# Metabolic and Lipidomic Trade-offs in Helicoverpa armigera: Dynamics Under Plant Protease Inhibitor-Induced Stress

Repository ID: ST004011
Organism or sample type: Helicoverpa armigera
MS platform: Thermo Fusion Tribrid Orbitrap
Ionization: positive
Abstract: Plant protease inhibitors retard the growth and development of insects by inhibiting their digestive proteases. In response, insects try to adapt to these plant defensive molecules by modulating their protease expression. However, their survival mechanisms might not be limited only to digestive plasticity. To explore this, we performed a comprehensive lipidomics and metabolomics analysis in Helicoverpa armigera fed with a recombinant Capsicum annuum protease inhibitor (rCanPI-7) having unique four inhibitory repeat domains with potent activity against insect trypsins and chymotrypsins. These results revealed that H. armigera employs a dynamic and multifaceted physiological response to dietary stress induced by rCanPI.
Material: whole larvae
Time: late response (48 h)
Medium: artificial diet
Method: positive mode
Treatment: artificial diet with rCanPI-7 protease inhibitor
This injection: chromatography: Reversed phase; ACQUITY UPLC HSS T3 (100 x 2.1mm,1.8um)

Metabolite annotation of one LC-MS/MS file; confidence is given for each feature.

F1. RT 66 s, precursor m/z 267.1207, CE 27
107.049 <100.0> [C7H7O+]
83.049 <12.4> [C5H7O+]
267.121 <9.9> [C14H19O5+ (precursor)]
159.079 <6.4> [C11H11O+]
101.059 <4.6> [C5H9O2+]
121.064 <4.6> [C8H9O+]
161.080 <3.0>
Annotation?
Ion formula C14H19O5+; adduct and structure open. (p = 0.99)

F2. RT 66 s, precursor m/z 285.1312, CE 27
107.049 <100.0> [C7H7O+]
267.121 <26.0> [C14H19O5+ loss of H2O]
83.049 <12.7> [C5H7O+]
101.059 <11.0> [C5H9O2+]
159.079 <5.9> [C11H11O+]
119.070 <4.8> [C5H11O3+]
121.064 <3.8>
161.080 <3.3>
Best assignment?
C14H21O6+; most likely C14H20O6 as [M+H]+. No structure assigned. (p = 1.00).
Possible structures for C14H20O6 [M+H]+ (probability): O=C(CCc1ccc(O)cc1)OCC(CO)(CO)CO (in silico), p=0.18; not listed, p=0.82

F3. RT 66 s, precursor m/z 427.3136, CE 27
130.049 <100.0> [C5H8NO3+]
129.065 <63.2> [C5H9N2O2+]
147.075 <53.5> [C5H11N2O3+]
171.137 <25.7> [C10H19O2+]
172.140 <24.0>
84.044 <14.4> [C4H6NO+]
125.015 <10.5>
263.235 <9.3> [C18H31O+]
102.054 <8.9> [C4H8NO2+]
101.070 <8.5> [C4H9N2O+]
83.060 <8.1> [C4H7N2+]
245.225 <4.1> [C18H29+]
95.085 <4.0> [C7H11+]
409.304 <3.9>
89.059 <3.7>
280.262 <3.5>
109.101 <3.3>
133.085 <2.8>
81.070 <2.7>
149.132 <2.2>
123.116 <2.2>
392.276 <2.1>
Best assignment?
C23H43N2O5+; most likely C23H42N2O5 as [M+H]+. No structure assigned. (p = 0.93)

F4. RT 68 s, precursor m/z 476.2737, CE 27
335.256 <100.0> [C21H35O3+]
133.100 <88.3> [C10H13+]
87.044 <16.6> [C4H7O2+]
95.085 <11.7> [C7H11+]
279.230 <9.8> [C18H31O2+]
81.070 <8.4> [C6H9+]
131.069 <7.0> [C6H11O3+]
243.209 <6.8> [C18H27+]
175.095 <6.3> [C8H15O4+]
89.059 <5.7> [C4H9O2+]
109.101 <5.5> [C8H13+]
261.219 <5.4> [C18H29O+]
317.245 <4.6> [C21H33O2+]
89.107 <4.3>
304.261 <4.2> [C20H34NO+]
105.069 <4.2> [C8H9+]
123.116 <4.2> [C9H15+]
135.116 <4.1> [C10H15+]
173.131 <3.8>
199.168 <3.5>
149.131 <3.2>
159.116 <3.1>
What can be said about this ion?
Ion formula C23H43NO7P+; adduct and structure open. Class: Glycerophospholipids. (p = 0.97)

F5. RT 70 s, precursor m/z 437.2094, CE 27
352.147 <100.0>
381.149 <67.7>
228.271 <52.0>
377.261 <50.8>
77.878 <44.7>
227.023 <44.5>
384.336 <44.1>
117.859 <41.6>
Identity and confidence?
Not annotated.

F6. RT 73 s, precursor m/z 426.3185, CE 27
355.261 <100.0> [C24H35O2+ loss of H9NO3]
373.271 <16.7> [C24H37O3+ loss of 2 H2O + NH3]
129.065 <9.8>
147.075 <8.4>
171.137 <7.9>
130.049 <7.6>
337.250 <7.0> [C24H33O+ loss of H11NO4]
280.233 <4.7>
319.240 <4.7>
245.152 <4.5>
102.054 <3.1>
84.044 <3.0>
213.162 <2.9> [C16H21+]
130.068 <2.4>
262.223 <2.3>
148.079 <2.1>
131.052 <2.0>
Best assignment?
Tentative: cholic acid (C24H40O5, [M+NH4]+), CC(CCC(=O)O)C1CCC2C3C(O)CC4CC(O)CCC4(C)C3CC(O)C12C, or a close isomer. Compound class: Lipids and lipid-like molecules > Steroids and steroid derivatives.

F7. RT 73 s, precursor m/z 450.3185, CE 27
414.297 <100.0> [C26H40NO3+ loss of 2 H2O]
339.266 <48.1> [C24H35O+]
321.255 <27.5> [C24H33+]
215.178 <15.0> [C16H23+]
158.080 <8.7> [C7H12NO3+]
229.157 <6.5> [C16H21O+]
76.039 <6.2> [C2H6NO2+]
135.116 <6.1> [C10H15+]
161.131 <5.8> [C12H17+]
211.147 <5.8> [C16H19+]
229.193 <5.8> [C17H25+]
201.162 <5.4> [C15H21+]
278.173 <5.3> [C16H24NO3+]
252.158 <5.1> [C14H22NO3+]
203.142 <4.5> [C14H19O+]
225.162 <4.2> [C17H21+]
243.173 <4.1> [C17H23O+]
304.188 <4.1> [C18H26NO3+]
243.209 <4.0> [C18H27+]
149.131 <4.0> [C11H17+]
175.147 <4.0>
306.204 <3.6>
Which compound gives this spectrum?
[M+H]+ of C26H43NO5: Glycoursodeoxycholic acid, CC(CCC(=O)NCC(=O)O)C1CCC2C3C(O)CC4CC(O)CCC4(C)C3CCC12C, or an isomer much like it. Class: Steroids and steroid derivatives. (p = 0.97).
Possible structures for C26H43NO5 [M+H]+ (probability): glycodeoxycholic acid, CC(CCC(=O)NCC(=O)O)C1CCC2C3CCC4CC(O)CCC4(C)C3CC(O)C12C, p=0.30; Glycoursodeoxycholic acid, CC(CCC(=O)NCC(=O)O)C1CCC2C3C(O)CC4CC(O)CCC4(C)C3CCC12C, p=0.11; not listed, p=0.59

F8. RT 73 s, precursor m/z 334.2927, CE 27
334.293 <100.0> [C18H40NO4+ (precursor)]
242.246 <31.2> [C15H32NO+ loss of C3H8O3]
286.272 <12.9> [C17H36NO2+ loss of CH4O2]
166.106 <5.3> [C6H16NO4+]
86.060 <3.3> [C4H8NO+]
104.070 <2.5> [C4H10NO2+]
88.075 <2.4> [C4H10NO+]
316.282 <2.4> [C18H38NO3+ loss of H2O]
132.101 <1.5> [C6H14NO2+]
254.246 <1.3> [C16H32NO+ loss of C2H8O3]
162.111 <1.2>
228.230 <1.1>
100.075 <0.8>
246.241 <0.7>
85.101 <0.6>
Best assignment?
C18H40NO4+; most likely C18H39NO4 as [M+H]+. No structure assigned. Class: Organonitrogen compounds. (p = 0.93).
Possible structures for C18H39NO4 [M+H]+ (probability): CCCCCCCCCCCC[N+]([O-])(CCO)CCOCCO (in silico), p=0.12; 3-[2,3-dihydroxypropyl(dodecyl)amino]propane-1,2-diol, CCCCCCCCCCCCN(CC(O)CO)CC(O)CO, p=0.11; not listed, p=0.77
